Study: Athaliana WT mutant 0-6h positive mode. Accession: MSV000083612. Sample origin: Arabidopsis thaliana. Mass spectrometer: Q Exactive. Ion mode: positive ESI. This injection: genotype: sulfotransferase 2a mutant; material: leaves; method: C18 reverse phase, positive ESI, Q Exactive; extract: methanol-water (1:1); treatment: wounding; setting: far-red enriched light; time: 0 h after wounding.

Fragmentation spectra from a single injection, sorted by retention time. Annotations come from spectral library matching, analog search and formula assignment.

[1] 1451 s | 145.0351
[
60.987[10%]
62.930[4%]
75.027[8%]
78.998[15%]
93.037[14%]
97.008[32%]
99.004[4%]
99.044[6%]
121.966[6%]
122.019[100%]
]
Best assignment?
Unknown.

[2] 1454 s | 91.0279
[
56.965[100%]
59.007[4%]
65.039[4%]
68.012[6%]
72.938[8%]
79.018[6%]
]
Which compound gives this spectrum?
No confident match or formula.

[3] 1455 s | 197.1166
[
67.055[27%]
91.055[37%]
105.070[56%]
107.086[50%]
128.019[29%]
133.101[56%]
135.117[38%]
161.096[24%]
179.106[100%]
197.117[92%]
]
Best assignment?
Level 3: C11H16O3 | [M+H]+ | Loliolide or isomer | CC1(C)CC(O)CC2(C)OC(=O)C=C12.
Peak formulas, by exact mass: m/z 91.055 C7H7+; m/z 105.070 C8H9+; m/z 107.086 C8H11+; m/z 133.101 C10H13+; m/z 135.117 C10H15+; m/z 161.096 C11H13O+; m/z 179.106 C11H15O2+; m/z 197.117 C11H17O3+ (precursor)

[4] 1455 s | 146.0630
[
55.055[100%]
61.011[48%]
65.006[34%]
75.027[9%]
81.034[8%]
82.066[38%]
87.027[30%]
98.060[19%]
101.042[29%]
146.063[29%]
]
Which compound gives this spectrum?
Ion formula C6H12NOS+; adduct and structure open. Confidence 1.00.
Peak formulas, by exact mass: m/z 55.055 C4H7+; m/z 61.011 C2H5S+; m/z 65.006 CH5OS+; m/z 75.027 C3H7S+; m/z 81.034 C5H5O+; m/z 82.066 C5H8N+; m/z 87.027 C4H7S+; m/z 98.060 C5H8NO+; m/z 101.042 C5H9S+; m/z 146.063 C6H12NOS+ (precursor)

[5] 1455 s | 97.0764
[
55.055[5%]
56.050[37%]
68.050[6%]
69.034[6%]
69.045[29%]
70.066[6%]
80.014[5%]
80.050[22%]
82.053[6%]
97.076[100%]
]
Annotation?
Ion formula C5H9N2+; adduct and structure open. Confidence 1.00.
Peak formulas, by exact mass: m/z 55.055 C4H7+; m/z 56.050 C3H6N+; m/z 68.050 C4H6N+; m/z 69.045 C3H5N2+; m/z 70.066 C4H8N+; m/z 80.050 C5H6N+; m/z 97.076 C5H9N2+ (precursor)

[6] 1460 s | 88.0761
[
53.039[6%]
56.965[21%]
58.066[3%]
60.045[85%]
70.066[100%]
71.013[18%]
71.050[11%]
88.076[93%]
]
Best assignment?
Ion C4H10NO+, likely [M+H]+ of C4H9NO; structure open. Confidence 0.91.
Peak formulas, by exact mass: m/z 53.039 C4H5+; m/z 60.045 C2H6NO+; m/z 70.066 C4H8N+; m/z 71.050 C4H7O+; m/z 88.076 C4H10NO+ (precursor)
Structure candidates for C4H9NO [M+H]+, most likely first: N-ethylacetamide, CCNC(C)=O, p=0.26; 3-methylazetidin-2-ol, CC1CNC1O, p=0.06; 1-methylazetidin-2-ol, CN1CCC1O, p=0.06; 2-methylazetidin-2-ol, CC1(O)CCN1, p=0.04; not listed, p=0.58

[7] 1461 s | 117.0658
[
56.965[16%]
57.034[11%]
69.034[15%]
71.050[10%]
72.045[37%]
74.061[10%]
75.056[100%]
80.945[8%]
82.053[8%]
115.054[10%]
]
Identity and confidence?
Ion C4H9N2O2+, likely [M+H]+ of C4H8N2O2; structure open. Confidence 0.96.
Peak formulas, by exact mass: m/z 57.034 C3H5O+; m/z 72.045 C3H6NO+; m/z 74.061 C3H8NO+; m/z 75.056 C2H7N2O+
Structure candidates for C4H8N2O2 [M+H]+, most likely first: CC(=O)NNC(C)=O, p=0.22; N-Acetylglycinamide, CC(=O)NCC(N)=O, p=0.11; N-(formamidomethyl)acetamide, CC(=O)NCNC=O, p=0.05; not listed, p=0.62

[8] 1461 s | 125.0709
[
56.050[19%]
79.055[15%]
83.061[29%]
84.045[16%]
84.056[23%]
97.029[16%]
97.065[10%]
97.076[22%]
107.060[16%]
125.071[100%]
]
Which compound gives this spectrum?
Ion formula C6H9N2O+; adduct and structure open. Confidence 0.95.
Peak formulas, by exact mass: m/z 56.050 C3H6N+; m/z 83.061 C4H7N2+; m/z 84.045 C4H6NO+; m/z 97.076 C5H9N2+; m/z 107.060 C6H7N2+; m/z 125.071 C6H9N2O+ (precursor)

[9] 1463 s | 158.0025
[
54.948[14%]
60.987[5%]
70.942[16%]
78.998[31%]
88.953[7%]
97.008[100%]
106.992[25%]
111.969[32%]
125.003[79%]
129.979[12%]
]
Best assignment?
Not annotated.

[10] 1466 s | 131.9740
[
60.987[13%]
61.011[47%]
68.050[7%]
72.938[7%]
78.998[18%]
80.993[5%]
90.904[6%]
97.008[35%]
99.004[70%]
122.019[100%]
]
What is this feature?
Unknown.

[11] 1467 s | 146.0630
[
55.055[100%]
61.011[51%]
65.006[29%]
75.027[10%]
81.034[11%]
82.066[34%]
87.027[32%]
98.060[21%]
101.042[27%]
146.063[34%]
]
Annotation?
Ion formula C6H12NOS+; adduct and structure open. Confidence 1.00.
Peak formulas, by exact mass: m/z 55.055 C4H7+; m/z 61.011 C2H5S+; m/z 65.006 CH5OS+; m/z 75.027 C3H7S+; m/z 81.034 C5H5O+; m/z 82.066 C5H8N+; m/z 87.027 C4H7S+; m/z 98.060 C5H8NO+; m/z 101.042 C5H9S+; m/z 146.063 C6H12NOS+ (precursor)

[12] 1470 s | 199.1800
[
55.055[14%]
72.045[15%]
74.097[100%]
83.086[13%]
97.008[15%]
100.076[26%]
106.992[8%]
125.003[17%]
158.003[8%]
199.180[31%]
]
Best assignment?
Ion C11H23N2O+, likely [M+H]+ of C11H22N2O; structure open. Confidence 0.93.
Peak formulas, by exact mass: m/z 55.055 C4H7+; m/z 72.045 C3H6NO+; m/z 74.097 C4H12N+; m/z 83.086 C6H11+; m/z 100.076 C5H10NO+; m/z 199.180 C11H23N2O+ (precursor)
Structure candidates for C11H22N2O [M+H]+, most likely first: 3-cyclohexyl-1,1-diethylurea, CCN(CC)C(=O)NC1CCCCC1, p=0.38; 1-butyl-3-cyclohexylurea, CCCCNC(=O)NC1CCCCC1, p=0.05; not listed, p=0.57

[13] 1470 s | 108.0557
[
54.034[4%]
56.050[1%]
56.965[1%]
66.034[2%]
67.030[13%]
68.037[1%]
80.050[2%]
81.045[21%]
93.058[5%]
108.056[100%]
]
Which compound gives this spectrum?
Ion formula C5H6N3+; adduct and structure open. Confidence 0.98.
Peak formulas, by exact mass: m/z 54.034 C3H4N+; m/z 66.034 C4H4N+; m/z 67.030 C3H3N2+; m/z 81.045 C4H5N2+; m/z 108.056 C5H6N3+ (precursor)

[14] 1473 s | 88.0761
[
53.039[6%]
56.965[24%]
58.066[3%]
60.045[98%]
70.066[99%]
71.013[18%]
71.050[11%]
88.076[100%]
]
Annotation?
Ion C4H10NO+, likely [M+H]+ of C4H9NO; structure open. Confidence 0.91.
Peak formulas, by exact mass: m/z 53.039 C4H5+; m/z 60.045 C2H6NO+; m/z 70.066 C4H8N+; m/z 71.050 C4H7O+; m/z 88.076 C4H10NO+ (precursor)
Structure candidates for C4H9NO [M+H]+, most likely first: N-ethylacetamide, CCNC(C)=O, p=0.26; 3-methylazetidin-2-ol, CC1CNC1O, p=0.06; 1-methylazetidin-2-ol, CN1CCC1O, p=0.06; 2-methylazetidin-2-ol, CC1(O)CCN1, p=0.04; not listed, p=0.58

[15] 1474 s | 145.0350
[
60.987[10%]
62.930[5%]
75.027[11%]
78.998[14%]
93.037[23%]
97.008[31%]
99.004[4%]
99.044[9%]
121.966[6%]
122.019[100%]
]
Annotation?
No confident match or formula.

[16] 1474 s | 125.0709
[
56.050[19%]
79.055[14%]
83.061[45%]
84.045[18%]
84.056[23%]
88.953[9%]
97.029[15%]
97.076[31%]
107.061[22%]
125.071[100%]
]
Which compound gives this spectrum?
Ion formula C6H9N2O+; adduct and structure open. Confidence 0.94.
Peak formulas, by exact mass: m/z 56.050 C3H6N+; m/z 83.061 C4H7N2+; m/z 84.045 C4H6NO+; m/z 97.076 C5H9N2+; m/z 107.061 C6H7N2+; m/z 125.071 C6H9N2O+ (precursor)

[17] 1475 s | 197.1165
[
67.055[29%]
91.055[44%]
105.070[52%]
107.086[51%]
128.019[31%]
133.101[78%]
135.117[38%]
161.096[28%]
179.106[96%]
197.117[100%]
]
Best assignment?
Level 3: C11H16O3 | [M+H]+ | Loliolide or isomer | CC1(C)CC(O)CC2(C)OC(=O)C=C12.
Peak formulas, by exact mass: m/z 91.055 C7H7+; m/z 105.070 C8H9+; m/z 107.086 C8H11+; m/z 133.101 C10H13+; m/z 135.117 C10H15+; m/z 161.096 C11H13O+; m/z 179.106 C11H15O2+; m/z 197.117 C11H17O3+ (precursor)

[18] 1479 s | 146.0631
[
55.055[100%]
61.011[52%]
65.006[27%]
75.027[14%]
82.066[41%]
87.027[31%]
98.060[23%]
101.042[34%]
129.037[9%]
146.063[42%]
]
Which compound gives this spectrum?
Ion formula C6H12NOS+; adduct and structure open. Confidence 1.00.
Peak formulas, by exact mass: m/z 55.055 C4H7+; m/z 61.011 C2H5S+; m/z 65.006 CH5OS+; m/z 75.027 C3H7S+; m/z 82.066 C5H8N+; m/z 87.027 C4H7S+; m/z 98.060 C5H8NO+; m/z 101.042 C5H9S+; m/z 129.037 C6H9OS+; m/z 146.063 C6H12NOS+ (precursor)

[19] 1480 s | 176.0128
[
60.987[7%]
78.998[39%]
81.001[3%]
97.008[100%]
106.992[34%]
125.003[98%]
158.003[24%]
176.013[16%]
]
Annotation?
Unknown.

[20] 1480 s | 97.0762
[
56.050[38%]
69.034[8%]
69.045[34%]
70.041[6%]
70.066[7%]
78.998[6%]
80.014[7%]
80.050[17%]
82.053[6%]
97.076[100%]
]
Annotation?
Ion formula C5H9N2+; adduct and structure open. Confidence 1.00.
Peak formulas, by exact mass: m/z 56.050 C3H6N+; m/z 69.045 C3H5N2+; m/z 70.066 C4H8N+; m/z 80.050 C5H6N+; m/z 97.076 C5H9N2+ (precursor)

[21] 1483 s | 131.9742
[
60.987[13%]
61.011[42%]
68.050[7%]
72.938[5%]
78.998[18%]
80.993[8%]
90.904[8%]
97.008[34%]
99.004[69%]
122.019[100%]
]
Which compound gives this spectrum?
No confident match or formula.

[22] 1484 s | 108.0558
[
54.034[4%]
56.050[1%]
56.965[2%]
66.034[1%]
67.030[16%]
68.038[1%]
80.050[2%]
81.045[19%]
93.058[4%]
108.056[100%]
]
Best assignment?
Ion formula C5H6N3+; adduct and structure open. Confidence 0.98.
Peak formulas, by exact mass: m/z 54.034 C3H4N+; m/z 66.034 C4H4N+; m/z 67.030 C3H3N2+; m/z 81.045 C4H5N2+; m/z 108.056 C5H6N3+ (precursor)

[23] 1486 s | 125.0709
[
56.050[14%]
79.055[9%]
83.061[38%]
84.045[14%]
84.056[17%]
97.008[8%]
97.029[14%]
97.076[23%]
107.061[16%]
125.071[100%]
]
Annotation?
Ion formula C6H9N2O+; adduct and structure open. Confidence 0.95.
Peak formulas, by exact mass: m/z 56.050 C3H6N+; m/z 83.061 C4H7N2+; m/z 84.045 C4H6NO+; m/z 97.076 C5H9N2+; m/z 107.061 C6H7N2+; m/z 125.071 C6H9N2O+ (precursor)

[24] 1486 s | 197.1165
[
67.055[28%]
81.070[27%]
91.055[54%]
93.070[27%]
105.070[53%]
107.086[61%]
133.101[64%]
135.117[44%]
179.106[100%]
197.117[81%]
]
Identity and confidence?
Level 3: C11H16O3 | [M+H]+ | Loliolide or isomer | C1C(O)CC(C)(C)C2=CC(=O)OC12C.
Peak formulas, by exact mass: m/z 81.070 C6H9+; m/z 91.055 C7H7+; m/z 93.070 C7H9+; m/z 105.070 C8H9+; m/z 107.086 C8H11+; m/z 133.101 C10H13+; m/z 135.117 C10H15+; m/z 179.106 C11H15O2+; m/z 197.117 C11H17O3+ (precursor)

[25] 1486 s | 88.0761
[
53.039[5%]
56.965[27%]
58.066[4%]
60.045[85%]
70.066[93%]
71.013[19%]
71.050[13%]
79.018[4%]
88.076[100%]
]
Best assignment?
Ion C4H10NO+, likely [M+H]+ of C4H9NO; structure open. Confidence 0.91.
Peak formulas, by exact mass: m/z 53.039 C4H5+; m/z 58.066 C3H8N+; m/z 60.045 C2H6NO+; m/z 70.066 C4H8N+; m/z 71.050 C4H7O+; m/z 88.076 C4H10NO+ (precursor)
Structure candidates for C4H9NO [M+H]+, most likely first: N-ethylacetamide, CCNC(C)=O, p=0.26; 3-methylazetidin-2-ol, CC1CNC1O, p=0.06; 1-methylazetidin-2-ol, CN1CCC1O, p=0.06; 2-methylazetidin-2-ol, CC1(O)CCN1, p=0.04; not listed, p=0.58

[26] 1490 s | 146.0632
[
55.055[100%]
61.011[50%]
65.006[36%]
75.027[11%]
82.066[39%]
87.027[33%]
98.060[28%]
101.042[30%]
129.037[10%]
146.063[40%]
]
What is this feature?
Ion formula C6H12NOS+; adduct and structure open. Confidence 1.00.
Peak formulas, by exact mass: m/z 55.055 C4H7+; m/z 61.011 C2H5S+; m/z 65.006 CH5OS+; m/z 75.027 C3H7S+; m/z 82.066 C5H8N+; m/z 87.027 C4H7S+; m/z 98.060 C5H8NO+; m/z 101.042 C5H9S+; m/z 129.037 C6H9OS+; m/z 146.063 C6H12NOS+ (precursor)

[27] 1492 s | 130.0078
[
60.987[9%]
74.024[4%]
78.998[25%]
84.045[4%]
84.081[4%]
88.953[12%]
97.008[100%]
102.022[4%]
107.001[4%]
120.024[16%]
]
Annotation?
No annotation.

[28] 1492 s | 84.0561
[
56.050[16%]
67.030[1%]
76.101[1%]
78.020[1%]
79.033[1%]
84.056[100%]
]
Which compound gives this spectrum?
Unknown.

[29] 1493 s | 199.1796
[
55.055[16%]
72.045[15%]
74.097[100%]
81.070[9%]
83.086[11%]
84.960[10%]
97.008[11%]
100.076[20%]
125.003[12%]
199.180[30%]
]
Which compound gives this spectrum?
Ion C11H23N2O+, likely [M+H]+ of C11H22N2O; structure open. Confidence 0.98.
Peak formulas, by exact mass: m/z 55.055 C4H7+; m/z 72.045 C3H6NO+; m/z 74.097 C4H12N+; m/z 81.070 C6H9+; m/z 83.086 C6H11+; m/z 100.076 C5H10NO+; m/z 199.180 C11H23N2O+ (precursor)
Structure candidates for C11H22N2O [M+H]+, most likely first: 3-cyclohexyl-1,1-diethylurea, CCN(CC)C(=O)NC1CCCCC1, p=0.22; 3-(cyclopentylmethyl)-1,1-diethylurea, CCN(CC)C(=O)NCC1CCCC1, p=0.04; not listed, p=0.74

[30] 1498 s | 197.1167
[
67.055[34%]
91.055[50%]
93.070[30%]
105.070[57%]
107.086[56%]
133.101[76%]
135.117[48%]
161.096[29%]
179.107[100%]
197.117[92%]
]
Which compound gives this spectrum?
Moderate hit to Loliolide, CC1(C)CC(O)CC2(C)OC(=O)C=C12; C11H16O3 as [M+H]+. The formula is firmer than the structure.
Peak formulas, by exact mass: m/z 91.055 C7H7+; m/z 93.070 C7H9+; m/z 105.070 C8H9+; m/z 107.086 C8H11+; m/z 133.101 C10H13+; m/z 135.117 C10H15+; m/z 161.096 C11H13O+; m/z 179.107 C11H15O2+; m/z 197.117 C11H17O3+ (precursor)

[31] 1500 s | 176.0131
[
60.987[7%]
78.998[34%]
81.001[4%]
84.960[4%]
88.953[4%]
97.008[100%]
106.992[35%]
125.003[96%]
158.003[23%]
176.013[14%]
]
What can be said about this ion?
Not annotated.

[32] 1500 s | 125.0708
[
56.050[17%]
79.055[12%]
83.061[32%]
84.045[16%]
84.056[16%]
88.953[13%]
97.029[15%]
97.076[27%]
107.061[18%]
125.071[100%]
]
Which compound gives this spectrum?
Ion formula C6H9N2O+; adduct and structure open. Confidence 0.94.
Peak formulas, by exact mass: m/z 56.050 C3H6N+; m/z 83.061 C4H7N2+; m/z 84.045 C4H6NO+; m/z 97.076 C5H9N2+; m/z 107.061 C6H7N2+; m/z 125.071 C6H9N2O+ (precursor)
